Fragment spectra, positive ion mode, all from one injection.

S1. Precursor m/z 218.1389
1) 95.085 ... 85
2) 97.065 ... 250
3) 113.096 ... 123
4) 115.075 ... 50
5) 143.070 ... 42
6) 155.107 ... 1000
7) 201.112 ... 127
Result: The ion is C10H20NO4+. Retention 4.4 min.
Assigned peaks: 201.112: C10H17O4+; 155.107: C9H15O2+; 143.070: C7H11O3+; 115.075: C6H11O2+; 113.096: C7H13O+; 97.065: C6H9O+; 95.085: C7H11+

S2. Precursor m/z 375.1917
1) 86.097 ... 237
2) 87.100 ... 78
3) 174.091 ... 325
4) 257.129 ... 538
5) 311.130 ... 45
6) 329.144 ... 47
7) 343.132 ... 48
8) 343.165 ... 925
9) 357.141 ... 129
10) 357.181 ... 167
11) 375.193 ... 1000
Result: Likely formula C20H26N2O5 ([M+H]+, ion C20H27N2O5+). Retention 4.5 min.
Assigned peaks: 375.193: C20H27N2O5+ (precursor); 357.181: C20H25N2O4+; 343.165: C19H23N2O4+; 257.129: C15H17N2O2+; 174.091: C11H12NO+; 86.097: C5H12N+

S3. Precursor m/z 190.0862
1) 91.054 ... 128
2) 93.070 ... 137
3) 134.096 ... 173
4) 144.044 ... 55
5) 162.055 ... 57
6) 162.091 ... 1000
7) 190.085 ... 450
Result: The ion is C11H12NO2+. Retention 4.4 min.
Assigned peaks: 190.085: C11H12NO2+ (precursor); 162.091: C10H12NO+; 162.055: C9H8NO2+; 144.044: C9H6NO+; 134.096: C9H12N+; 93.070: C7H9+; 91.054: C7H7+

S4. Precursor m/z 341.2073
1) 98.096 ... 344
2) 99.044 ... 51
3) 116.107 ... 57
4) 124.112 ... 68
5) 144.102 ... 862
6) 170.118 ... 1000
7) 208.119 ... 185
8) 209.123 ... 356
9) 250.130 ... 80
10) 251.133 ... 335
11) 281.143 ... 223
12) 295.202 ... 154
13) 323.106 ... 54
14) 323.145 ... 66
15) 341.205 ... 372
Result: Perindoprilat, CCCC(NC(C)C(=O)N1C(C(=O)O)CC2CCCCC21)C(=O)O or a close isomer (C17H28N2O5, [M+H]+). Retention 4.4 min.
Assigned peaks: 341.205: C17H29N2O5+ (precursor); 295.202: C16H27N2O3+; 170.118: C9H16NO2+; 144.102: C7H14NO2+; 124.112: C8H14N+; 116.107: C6H14NO+; 99.044: C5H7O2+; 98.096: C6H12N+
Candidates for C17H28N2O5 [M+H]+, with the chance of each: Perindoprilat, CCCC(NC(C)C(=O)N1C(C(=O)O)CC2CCCCC21)C(=O)O (0.92); something else (0.08)

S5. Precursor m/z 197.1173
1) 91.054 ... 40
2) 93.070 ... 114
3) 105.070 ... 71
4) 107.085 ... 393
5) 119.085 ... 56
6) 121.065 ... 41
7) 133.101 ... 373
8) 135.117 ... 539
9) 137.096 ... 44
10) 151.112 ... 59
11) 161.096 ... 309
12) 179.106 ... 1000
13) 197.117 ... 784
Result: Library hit: Loliolide; C11H16O3; [M+H]+; CC1(C)CC(O)CC2(C)OC(=O)C=C12. Retention 4.6 min.
Assigned peaks: 197.117: C11H17O3+ (precursor); 179.106: C11H15O2+; 161.096: C11H13O+; 151.112: C10H15O+; 137.096: C9H13O+; 135.117: C10H15+; 121.065: C8H9O+; 119.085: C9H11+; 107.085: C8H11+; 105.070: C8H9+; 93.070: C7H9+; 91.054: C7H7+

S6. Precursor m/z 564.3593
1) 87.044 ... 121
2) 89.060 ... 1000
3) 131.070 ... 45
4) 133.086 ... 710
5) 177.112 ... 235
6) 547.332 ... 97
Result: dodecaethylene glycol, C24H50O13, [M+NH4]+, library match (level 2). SMILES OCCOCCOCCOCCOCCOCCOCCOCCOCCOCCOCCOCCO. Retention 4.5 min.
Assigned peaks: 547.332: C24H51O13+; 177.112: C8H17O4+ from *CCOCCOCCOCCO; 131.070: C6H11O3+; 89.060: C4H9O2+ from *CCOCCO; 87.044: C4H7O2+

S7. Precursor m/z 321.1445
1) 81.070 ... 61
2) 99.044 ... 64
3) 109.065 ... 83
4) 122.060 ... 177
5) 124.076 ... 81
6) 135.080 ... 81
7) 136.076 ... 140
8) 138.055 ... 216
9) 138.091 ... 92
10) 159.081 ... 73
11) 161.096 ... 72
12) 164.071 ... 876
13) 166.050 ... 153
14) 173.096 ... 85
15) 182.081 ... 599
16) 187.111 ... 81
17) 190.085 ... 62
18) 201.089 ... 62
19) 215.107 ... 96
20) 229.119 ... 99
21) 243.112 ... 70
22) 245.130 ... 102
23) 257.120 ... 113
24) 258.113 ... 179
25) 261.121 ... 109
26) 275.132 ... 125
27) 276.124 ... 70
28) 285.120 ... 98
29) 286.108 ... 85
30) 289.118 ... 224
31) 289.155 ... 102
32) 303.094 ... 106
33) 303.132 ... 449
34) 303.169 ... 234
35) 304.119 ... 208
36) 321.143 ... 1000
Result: The ion is C16H21N2O5+. Retention 4.4 min.
Assigned peaks: 321.143: C16H21N2O5+ (precursor); 304.119: C16H18NO5+; 289.118: C15H17N2O4+; 286.108: C16H16NO4+; 258.113: C15H16NO3+; 243.112: C14H15N2O2+; 215.107: C14H15O2+; 190.085: C11H12NO2+; 187.111: C13H15O+; 182.081: C9H12NO3+; 173.096: C12H13O+; 166.050: C8H8NO3+; 164.071: C9H10NO2+; 161.096: C11H13O+; 159.081: C11H11O+; 138.091: C8H12NO+; 138.055: C7H8NO2+; 136.076: C8H10NO+; 135.080: C9H11O+; 124.076: C7H10NO+; 122.060: C7H8NO+; 109.065: C7H9O+; 99.044: C5H7O2+; 81.070: C6H9+

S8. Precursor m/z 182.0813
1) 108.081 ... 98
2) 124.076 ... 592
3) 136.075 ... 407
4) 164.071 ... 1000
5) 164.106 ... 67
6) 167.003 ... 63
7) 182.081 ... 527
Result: The ion is C9H12NO3+. Possibly an in-source product of S7. Retention 4.4 min.
Assigned peaks: 182.081: C9H12NO3+ (precursor); 164.071: C9H10NO2+; 136.075: C8H10NO+; 124.076: C7H10NO+; 108.081: C7H10N+

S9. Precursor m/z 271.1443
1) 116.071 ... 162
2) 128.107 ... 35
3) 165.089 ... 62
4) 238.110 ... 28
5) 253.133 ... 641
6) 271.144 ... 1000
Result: The ion is C16H19N2O2+. Retention 4.5 min.
Assigned peaks: 271.144: C16H19N2O2+ (precursor); 253.133: C16H17N2O+; 128.107: C7H14NO+; 116.071: C5H10NO2+

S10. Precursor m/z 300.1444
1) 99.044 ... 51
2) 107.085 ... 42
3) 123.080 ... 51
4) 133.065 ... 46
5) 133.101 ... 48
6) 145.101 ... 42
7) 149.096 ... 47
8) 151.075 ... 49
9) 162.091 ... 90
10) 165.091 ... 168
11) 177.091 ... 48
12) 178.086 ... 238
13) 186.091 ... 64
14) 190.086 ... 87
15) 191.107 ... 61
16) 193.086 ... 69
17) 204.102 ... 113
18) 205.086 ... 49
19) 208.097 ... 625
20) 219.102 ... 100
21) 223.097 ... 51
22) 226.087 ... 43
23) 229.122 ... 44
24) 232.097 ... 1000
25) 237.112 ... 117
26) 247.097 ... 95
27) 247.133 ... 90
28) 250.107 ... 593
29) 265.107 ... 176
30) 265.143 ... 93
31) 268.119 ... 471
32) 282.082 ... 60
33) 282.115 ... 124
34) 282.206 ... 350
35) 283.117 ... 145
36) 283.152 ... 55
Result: The ion is C14H22NO6+. Retention 4.6 min.
Assigned peaks: 283.117: C14H19O6+; 268.119: C13H18NO5+; 265.107: C14H17O5+; 250.107: C13H16NO4+; 247.097: C14H15O4+; 237.112: C13H17O4+; 232.097: C13H14NO3+; 223.097: C12H15O4+; 219.102: C13H15O3+; 208.097: C11H14NO3+; 205.086: C12H13O3+; 204.102: C12H14NO2+; 193.086: C11H13O3+; 191.107: C12H15O2+; 190.086: C11H12NO2+; 186.091: C12H12NO+; 178.086: C10H12NO2+; 177.091: C11H13O2+; 165.091: C10H13O2+; 162.091: C10H12NO+; 151.075: C9H11O2+; 149.096: C10H13O+; 145.101: C11H13+; 133.065: C9H9O+; 123.080: C8H11O+; 107.085: C8H11+; 99.044: C5H7O2+

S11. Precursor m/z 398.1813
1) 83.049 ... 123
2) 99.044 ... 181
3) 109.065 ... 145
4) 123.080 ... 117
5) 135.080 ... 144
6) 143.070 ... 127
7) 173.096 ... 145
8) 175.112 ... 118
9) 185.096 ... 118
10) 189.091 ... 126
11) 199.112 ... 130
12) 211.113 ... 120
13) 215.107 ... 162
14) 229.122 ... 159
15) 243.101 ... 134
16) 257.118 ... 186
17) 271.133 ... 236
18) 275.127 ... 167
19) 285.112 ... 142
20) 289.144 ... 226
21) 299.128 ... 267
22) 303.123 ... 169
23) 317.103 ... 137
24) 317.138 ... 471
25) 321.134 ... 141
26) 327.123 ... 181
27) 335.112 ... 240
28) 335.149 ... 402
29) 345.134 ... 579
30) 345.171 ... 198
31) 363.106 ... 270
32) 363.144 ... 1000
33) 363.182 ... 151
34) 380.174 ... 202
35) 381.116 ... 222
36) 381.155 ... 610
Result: The ion is C19H28NO8+. Retention 4.4 min.
Assigned peaks: 381.155: C19H25O8+; 363.144: C19H23O7+; 345.134: C19H21O6+; 335.149: C18H23O6+; 335.112: C17H19O7+; 327.123: C19H19O5+; 321.134: C17H21O6+; 317.138: C18H21O5+; 317.103: C17H17O6+; 303.123: C17H19O5+; 299.128: C18H19O4+; 289.144: C17H21O4+; 285.112: C17H17O4+; 275.127: C16H19O4+; 271.133: C17H19O3+; 257.118: C16H17O3+; 229.122: C15H17O2+; 215.107: C14H15O2+; 199.112: C14H15O+; 189.091: C12H13O2+; 185.096: C13H13O+; 175.112: C12H15O+; 173.096: C12H13O+; 143.070: C7H11O3+; 135.080: C9H11O+; 123.080: C8H11O+; 109.065: C7H9O+; 99.044: C5H7O2+; 83.049: C5H7O+

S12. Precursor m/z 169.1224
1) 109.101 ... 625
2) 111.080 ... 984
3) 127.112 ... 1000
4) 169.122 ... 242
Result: The ion is C10H17O2+. Retention 4.6 min.
Assigned peaks: 169.122: C10H17O2+ (precursor); 127.112: C8H15O+; 111.080: C7H11O+; 109.101: C8H13+

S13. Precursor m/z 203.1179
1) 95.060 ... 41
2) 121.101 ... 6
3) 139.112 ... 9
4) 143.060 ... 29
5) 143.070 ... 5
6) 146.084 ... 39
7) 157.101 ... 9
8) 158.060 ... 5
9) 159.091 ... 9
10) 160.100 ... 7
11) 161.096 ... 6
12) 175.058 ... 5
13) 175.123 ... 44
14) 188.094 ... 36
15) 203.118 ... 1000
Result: Ion formula probably C12H15N2O+. Retention 4.5 min.
Assigned peaks: 203.118: C12H15N2O+ (precursor); 188.094: C11H12N2O+•; 175.123: C11H15N2+; 161.096: C11H13O+; 160.100: C10H12N2+•; 159.091: C10H11N2+; 158.060: C10H8NO+; 146.084: C9H10N2+•; 143.060: C9H7N2+; 95.060: C5H7N2+

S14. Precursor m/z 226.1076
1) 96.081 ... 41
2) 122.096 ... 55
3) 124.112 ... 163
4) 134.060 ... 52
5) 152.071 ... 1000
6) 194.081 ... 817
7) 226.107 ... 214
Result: Likely formula C11H15NO4 ([M+H]+, ion C11H16NO4+). Retention 4.5 min.
Assigned peaks: 226.107: C11H16NO4+ (precursor); 194.081: C10H12NO3+; 152.071: C8H10NO2+; 134.060: C8H8NO+; 124.112: C8H14N+; 122.096: C8H12N+; 96.081: C6H10N+

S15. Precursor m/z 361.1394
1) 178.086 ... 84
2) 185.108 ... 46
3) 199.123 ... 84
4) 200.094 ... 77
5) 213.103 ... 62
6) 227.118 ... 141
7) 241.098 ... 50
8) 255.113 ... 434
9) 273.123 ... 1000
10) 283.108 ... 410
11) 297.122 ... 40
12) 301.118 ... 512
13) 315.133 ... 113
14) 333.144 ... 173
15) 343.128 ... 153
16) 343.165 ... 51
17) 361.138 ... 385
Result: Likely formula C18H20N2O6 ([M+H]+, ion C18H21N2O6+). Retention 4.5 min.
Assigned peaks: 361.138: C18H21N2O6+ (precursor); 343.128: C18H19N2O5+; 333.144: C17H21N2O5+; 301.118: C16H17N2O4+; 283.108: C16H15N2O3+; 273.123: C15H17N2O3+; 255.113: C15H15N2O2+; 227.118: C14H15N2O+; 213.103: C13H13N2O+; 199.123: C13H15N2+; 185.108: C12H13N2+; 178.086: C10H12NO2+
Candidates for C18H20N2O6 [M+H]+, with the chance of each: CC1=C(CCC(=O)O)C(=Cc2[nH]c(C=O)c(C)c2CCC(=O)O)NC1=O (in silico) (0.09); Cc1c(-c2[nH]c(C=O)c(CCC(=O)O)c2C)[nH]c(C=O)c1CCC(=O)O (in silico) (0.03); Cc1c(C=O)[nH]c(-c2[nH]c(C=O)c(C)c2CCC(=O)O)c1CCC(=O)O (in silico) (0.03); something else (0.85)

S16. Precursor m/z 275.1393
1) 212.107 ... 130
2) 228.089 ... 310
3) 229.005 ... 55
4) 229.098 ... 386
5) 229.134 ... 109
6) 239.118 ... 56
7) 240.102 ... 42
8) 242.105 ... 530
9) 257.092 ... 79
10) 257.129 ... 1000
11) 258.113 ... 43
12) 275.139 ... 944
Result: Likely formula C15H18N2O3 ([M+H]+, ion C15H19N2O3+). Retention 4.5 min.
Assigned peaks: 275.139: C15H19N2O3+ (precursor); 258.113: C15H16NO3+; 257.129: C15H17N2O2+; 242.105: C14H14N2O2+•; 240.102: C15H14NO2+; 239.118: C15H15N2O+; 229.134: C14H17N2O+; 229.098: C13H13N2O2+; 228.089: C13H12N2O2+•; 212.107: C14H14NO+

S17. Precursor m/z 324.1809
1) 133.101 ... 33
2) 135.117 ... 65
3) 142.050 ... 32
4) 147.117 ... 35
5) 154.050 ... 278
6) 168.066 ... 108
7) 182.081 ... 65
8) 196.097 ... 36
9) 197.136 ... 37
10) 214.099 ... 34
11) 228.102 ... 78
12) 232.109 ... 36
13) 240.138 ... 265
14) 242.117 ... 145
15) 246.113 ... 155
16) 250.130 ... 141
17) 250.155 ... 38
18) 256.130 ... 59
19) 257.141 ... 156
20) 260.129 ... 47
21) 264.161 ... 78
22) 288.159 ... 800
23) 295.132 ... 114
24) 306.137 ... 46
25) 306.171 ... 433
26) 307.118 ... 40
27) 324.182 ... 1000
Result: Likely formula C17H25NO5 ([M+H]+, ion C17H26NO5+). Retention 4.4 min.
Assigned peaks: 324.182: C17H26NO5+ (precursor); 288.159: C17H22NO3+; 257.141: C16H19NO2+•; 246.113: C14H16NO3+; 242.117: C15H16NO2+; 240.138: C16H18NO+; 228.102: C14H14NO2+; 196.097: C10H14NO3+; 182.081: C9H12NO3+; 168.066: C8H10NO3+; 154.050: C7H8NO3+; 147.117: C11H15+; 142.050: C6H8NO3+; 135.117: C10H15+

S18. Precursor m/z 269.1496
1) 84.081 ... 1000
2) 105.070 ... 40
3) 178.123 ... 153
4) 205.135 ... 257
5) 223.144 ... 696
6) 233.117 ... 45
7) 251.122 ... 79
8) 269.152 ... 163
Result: Likely formula C13H20N2O4 ([M+H]+, ion C13H21N2O4+). Class: Carboxylic acids and derivatives. Retention 4.4 min.
Assigned peaks: 269.152: C13H21N2O4+ (precursor); 223.144: C12H19N2O2+; 178.123: C11H16NO+; 105.070: C8H9+; 84.081: C5H10N+
Candidates for C13H20N2O4 [M+H]+, with the chance of each: C#CC1CCOC1C(=O)NCCCCC(N)C(=O)O (0.10); something else (0.90)

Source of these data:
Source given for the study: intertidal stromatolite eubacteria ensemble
MS platform: Q Exactive
Sample metadata: extract: methanol (100%); setting: stromatolite barrage pool; material: pool water (dissolved organic matter); site: S8; method: C18 reverse phase, positive ESI, Q Exactive
Project: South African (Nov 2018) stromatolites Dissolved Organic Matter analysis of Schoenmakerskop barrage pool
